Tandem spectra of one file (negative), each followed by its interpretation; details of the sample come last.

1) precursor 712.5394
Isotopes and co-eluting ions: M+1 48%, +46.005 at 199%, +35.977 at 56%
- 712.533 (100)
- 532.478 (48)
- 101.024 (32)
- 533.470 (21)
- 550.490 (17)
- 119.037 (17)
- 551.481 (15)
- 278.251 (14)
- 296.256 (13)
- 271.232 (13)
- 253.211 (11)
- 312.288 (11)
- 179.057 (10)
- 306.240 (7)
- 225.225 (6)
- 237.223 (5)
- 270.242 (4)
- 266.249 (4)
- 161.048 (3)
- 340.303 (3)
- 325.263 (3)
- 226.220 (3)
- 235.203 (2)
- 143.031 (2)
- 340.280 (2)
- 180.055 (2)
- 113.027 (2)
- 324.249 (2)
C40H74NO9-; most likely C40H75NO9 as [M-H]-. No structure assigned. Estimated probability 0.97. tR 226 s. CE 20.
Annotated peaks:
  712.533 C40H74NO9- (precursor)
  551.481 C38H63O2-
  550.490 C34H64NO4-
  533.470 C38H61O-
  532.478 C34H62NO3-
  340.303 C24H38N-
  312.288 C19H38NO2-
  278.251 C18H32NO-
  270.242 C16H32NO2-
  266.249 C17H32NO-
  237.223 C16H29O-
  226.220 C14H28NO-
  179.057 C6H11O6-
  101.024 C4H5O3-

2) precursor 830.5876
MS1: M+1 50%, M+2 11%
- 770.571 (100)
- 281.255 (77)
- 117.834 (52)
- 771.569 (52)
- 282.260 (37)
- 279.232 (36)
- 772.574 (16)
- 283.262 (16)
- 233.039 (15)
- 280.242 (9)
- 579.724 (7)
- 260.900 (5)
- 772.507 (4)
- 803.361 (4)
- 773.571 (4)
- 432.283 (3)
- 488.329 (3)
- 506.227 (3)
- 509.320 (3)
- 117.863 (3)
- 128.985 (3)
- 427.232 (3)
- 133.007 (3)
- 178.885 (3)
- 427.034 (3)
[M+HCOO]- of PC 18:0_18:2, C44H84NO8P (rule-based lipid annotation). tR 277 s. CE 20.
Annotated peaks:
  772.507 C41H75NO10P- loss of C4H10
  770.571 C43H81NO8P- loss of C2H4O2
  279.232 C18H31O2-

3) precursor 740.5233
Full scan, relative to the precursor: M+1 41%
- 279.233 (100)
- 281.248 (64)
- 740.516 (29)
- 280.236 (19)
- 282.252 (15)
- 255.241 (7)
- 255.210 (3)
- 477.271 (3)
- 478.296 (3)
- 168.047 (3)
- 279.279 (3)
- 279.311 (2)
phosphatidylethanolamine; PE 18:1_18:2; C41H76NO8P; [M-H]-. tR 257 s. CE 20.
Annotated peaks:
  740.516 C41H75NO8P- (precursor)
  281.248 C18H33O2-
  279.233 C18H31O2-

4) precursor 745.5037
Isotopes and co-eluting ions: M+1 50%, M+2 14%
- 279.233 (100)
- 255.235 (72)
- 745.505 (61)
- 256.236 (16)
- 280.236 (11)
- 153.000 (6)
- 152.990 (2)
C40H74O10P-; most likely C40H75O10P as [M-H]-. No structure assigned. Estimated probability 0.96. tR 229 s. CE 20.
Annotated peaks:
  745.505 C40H74O10P- (precursor)
  279.233 C18H31O2-
  255.235 C16H31O2-

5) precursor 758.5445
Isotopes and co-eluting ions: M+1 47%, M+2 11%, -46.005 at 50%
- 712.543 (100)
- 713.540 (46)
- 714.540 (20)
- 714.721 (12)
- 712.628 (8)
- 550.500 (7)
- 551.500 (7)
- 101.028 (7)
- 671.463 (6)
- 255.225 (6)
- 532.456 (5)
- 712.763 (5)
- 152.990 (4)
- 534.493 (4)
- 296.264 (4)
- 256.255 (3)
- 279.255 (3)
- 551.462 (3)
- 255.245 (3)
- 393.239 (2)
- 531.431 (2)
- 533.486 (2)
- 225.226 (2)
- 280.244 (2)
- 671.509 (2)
The ion is C41H76NO11-. Likely class: Sphingolipids. Estimated probability 1.00. tR 226 s. CE 20.
Annotated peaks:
  712.543 C40H74NO9- loss of CH2O2
  551.500 C35H67O4-
  550.500 C38H64NO-
  534.493 C34H64NO3-
  532.456 C30H62NO6-

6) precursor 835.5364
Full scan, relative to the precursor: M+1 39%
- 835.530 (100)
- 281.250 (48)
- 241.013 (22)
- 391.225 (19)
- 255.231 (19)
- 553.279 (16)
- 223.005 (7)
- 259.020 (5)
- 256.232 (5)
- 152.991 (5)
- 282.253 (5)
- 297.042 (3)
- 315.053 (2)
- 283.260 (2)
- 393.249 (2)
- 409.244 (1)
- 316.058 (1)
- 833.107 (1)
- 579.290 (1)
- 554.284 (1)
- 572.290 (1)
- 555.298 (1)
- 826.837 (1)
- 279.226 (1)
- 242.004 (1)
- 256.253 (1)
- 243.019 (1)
PI 16:0_18:1, C43H81O13P, [M-H]-; phosphatidylinositol by its class-specific fragments. tR 235 s. CE 20.
Annotated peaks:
  835.530 C43H80O13P- (precursor)
  553.279 C25H46O11P-
  315.053 C16H11O7-
  297.042 C16H9O6-
  281.250 C18H33O2-
  255.231 C16H31O2-

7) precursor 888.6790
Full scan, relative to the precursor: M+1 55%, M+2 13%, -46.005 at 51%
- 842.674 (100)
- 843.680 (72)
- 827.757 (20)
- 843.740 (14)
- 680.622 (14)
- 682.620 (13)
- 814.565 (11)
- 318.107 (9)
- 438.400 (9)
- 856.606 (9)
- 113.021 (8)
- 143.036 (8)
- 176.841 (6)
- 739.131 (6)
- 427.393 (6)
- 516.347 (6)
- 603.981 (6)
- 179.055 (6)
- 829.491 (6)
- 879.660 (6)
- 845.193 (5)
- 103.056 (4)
The ion is C49H94NO12-. Estimated probability 1.00. tR 317 s. CE 20.
Annotated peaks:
  842.674 C48H92NO10- loss of CH2O2
  680.622 C42H82NO5-
  438.400 C27H52NO3-
  427.393 C30H51O-
  318.107 C9H20NO11-
  179.055 C6H11O6-
  143.036 C6H7O4-
  103.056 C8H7-

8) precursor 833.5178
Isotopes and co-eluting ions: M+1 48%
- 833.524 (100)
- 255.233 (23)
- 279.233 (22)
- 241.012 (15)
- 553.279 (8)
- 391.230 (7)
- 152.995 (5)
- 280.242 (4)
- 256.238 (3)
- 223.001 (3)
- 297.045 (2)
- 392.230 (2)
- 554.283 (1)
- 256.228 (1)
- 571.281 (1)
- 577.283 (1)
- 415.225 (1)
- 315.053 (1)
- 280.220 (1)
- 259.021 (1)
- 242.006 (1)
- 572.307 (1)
Head-group and chain ions give phosphatidylinositol: PI 16:0_18:2, C43H79O13P, [M-H]-. tR 223 s. CE 20.
Annotated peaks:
  833.524 C43H78O13P- (precursor)
  553.279 C25H46O11P-
  315.053 C16H11O7-
  279.233 C18H31O2-
  255.233 C16H31O2-
  223.001 C6H8O7P-
  152.995 C3H6O5P-

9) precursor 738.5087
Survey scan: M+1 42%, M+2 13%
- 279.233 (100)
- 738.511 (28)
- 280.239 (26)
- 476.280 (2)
Lipid: PE 18:2_18:2 (C41H74NO8P, [M-H]-). tR 242 s. CE 20.
Annotated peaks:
  738.511 C41H73NO8P- (precursor)
  279.233 C18H31O2-

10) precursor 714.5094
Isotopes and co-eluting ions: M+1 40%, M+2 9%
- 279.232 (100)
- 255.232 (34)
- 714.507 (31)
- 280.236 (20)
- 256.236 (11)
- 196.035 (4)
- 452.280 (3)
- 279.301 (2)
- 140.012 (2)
phosphatidylethanolamine; PE 16:0_18:2; C39H74NO8P; [M-H]-. Double-bond positions are not determined. tR 252 s. CE 20.
Annotated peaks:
  714.507 C39H73NO8P- (precursor)
  279.232 C18H31O2-
  255.232 C16H31O2-

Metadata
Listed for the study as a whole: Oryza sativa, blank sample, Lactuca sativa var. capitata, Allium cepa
Instrument: Waters Xevo G2 Q-Tof
Sample metadata: organism: Pyrus communis; tissue: fruit storage parenchyma(fruit flesh)
Title: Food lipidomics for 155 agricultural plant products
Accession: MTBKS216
